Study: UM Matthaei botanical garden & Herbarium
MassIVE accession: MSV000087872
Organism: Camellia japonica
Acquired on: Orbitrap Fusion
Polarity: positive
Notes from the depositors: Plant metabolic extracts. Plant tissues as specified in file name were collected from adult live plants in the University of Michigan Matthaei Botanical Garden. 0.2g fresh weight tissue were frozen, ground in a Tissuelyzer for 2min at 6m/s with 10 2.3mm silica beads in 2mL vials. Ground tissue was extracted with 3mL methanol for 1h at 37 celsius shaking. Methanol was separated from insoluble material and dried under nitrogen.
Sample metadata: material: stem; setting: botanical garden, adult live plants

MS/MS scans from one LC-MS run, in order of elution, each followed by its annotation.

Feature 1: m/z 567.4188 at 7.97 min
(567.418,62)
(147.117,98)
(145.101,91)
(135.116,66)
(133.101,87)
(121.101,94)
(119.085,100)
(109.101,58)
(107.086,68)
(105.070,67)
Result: Ion C40H55O2+, likely [M+H]+ of C40H54O2; structure open. Class: Prenol lipids. Estimated probability 0.84.
Annotated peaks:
105.070 C8H9+
107.086 C8H11+
109.101 C8H13+
119.085 C9H11+
121.101 C9H13+
133.101 C10H13+
135.116 C10H15+
145.101 C11H13+
147.117 C11H15+
567.418 C40H55O2+ precursor
Ranked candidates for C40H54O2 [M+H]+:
Diatoxanthin, CC(C#CC1=C(C)CC(O)CC1(C)C)=CC=CC(C)=CC=CC=C(C)C=CC=C(C)C=CC1=C(C)CC(O)CC1(C)C (0.11)
something else (0.89)

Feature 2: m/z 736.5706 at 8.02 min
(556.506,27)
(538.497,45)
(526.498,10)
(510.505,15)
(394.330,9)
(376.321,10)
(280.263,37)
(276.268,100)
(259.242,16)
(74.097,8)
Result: Ion C43H78NO8+, likely [M+H]+ of C43H77NO8; structure open. Estimated probability 0.92.
Annotated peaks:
74.097 C4H12N+
259.242 C19H31+
276.268 C19H34N+
280.263 C18H34NO+
376.321 C24H42NO2+
394.330 C24H44NO3+
510.505 C36H64N+
526.498 C36H64NO+
538.497 C37H64NO+

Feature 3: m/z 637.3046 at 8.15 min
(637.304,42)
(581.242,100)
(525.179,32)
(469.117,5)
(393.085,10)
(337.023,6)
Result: Unassigned.

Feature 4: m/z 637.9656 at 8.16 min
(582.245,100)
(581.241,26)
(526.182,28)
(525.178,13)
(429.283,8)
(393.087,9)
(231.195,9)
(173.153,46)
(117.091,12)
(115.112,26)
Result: No annotation.

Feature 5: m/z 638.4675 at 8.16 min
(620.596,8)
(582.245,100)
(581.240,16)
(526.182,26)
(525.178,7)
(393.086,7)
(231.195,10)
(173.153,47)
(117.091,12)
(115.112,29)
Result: Unknown.

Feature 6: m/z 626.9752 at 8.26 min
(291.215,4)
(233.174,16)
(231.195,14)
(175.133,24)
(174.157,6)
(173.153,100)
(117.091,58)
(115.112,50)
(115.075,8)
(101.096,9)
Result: Unknown.

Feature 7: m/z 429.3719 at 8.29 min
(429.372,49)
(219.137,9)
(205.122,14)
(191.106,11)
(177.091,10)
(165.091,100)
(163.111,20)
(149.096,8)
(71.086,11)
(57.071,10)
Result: The ion is C29H49O2+. Estimated probability 0.99.
Annotated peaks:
57.071 C4H9+
71.086 C5H11+
149.096 C10H13O+
163.111 C11H15O+
165.091 C10H13O2+
177.091 C11H13O2+
191.106 C12H15O2+
205.122 C13H17O2+
219.137 C14H19O2+
429.372 C29H49O2+ precursor
